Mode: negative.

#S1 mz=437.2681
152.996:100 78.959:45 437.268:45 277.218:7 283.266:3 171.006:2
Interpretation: C21H43O7P, seen as [M-H]-: LPA 18:0. Branching and the place of the chain on the backbone are not determined. Compound class: lysophosphatidic acid. CE 27.5.
Assigned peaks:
- 437.268 precursor
- 283.266 C18H35O2-
- 171.006 C3H8O6P-
- 152.996 C3H6O5P-
- 78.959 O3P-

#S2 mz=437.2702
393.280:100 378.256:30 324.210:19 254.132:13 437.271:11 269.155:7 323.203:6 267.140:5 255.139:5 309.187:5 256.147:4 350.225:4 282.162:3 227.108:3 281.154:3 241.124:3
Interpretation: The ion is C28H37O4-. CE 27.5.
Assigned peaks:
- 437.271 precursor
- 393.280 C27H37O2- (CO2 lost)
- 378.256 C26H34O2-•
- 324.210 C22H28O2-•
- 323.203 C22H27O2-
- 309.187 C21H25O2-
- 269.155 C18H21O2-
- 267.140 C18H19O2-
- 255.139 C17H19O2-
- 254.132 C17H18O2-•

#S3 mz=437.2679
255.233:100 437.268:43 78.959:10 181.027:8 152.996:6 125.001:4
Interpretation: The ion is C21H42O7P-. Likely class: Glycerophospholipids. CE 27.5.
Assigned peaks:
- 437.268 precursor
- 255.233 C16H31O2-
- 181.027 C5H10O5P-
- 152.996 C3H6O5P-
- 125.001 C2H6O4P-
- 78.959 O3P-

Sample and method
Organism listed for the study: Coptis chinensis
Mass spectrometer: Q Exactive
Dataset: Reference metabolome of Coptis chinensis, several tissues, redundant spectra removed
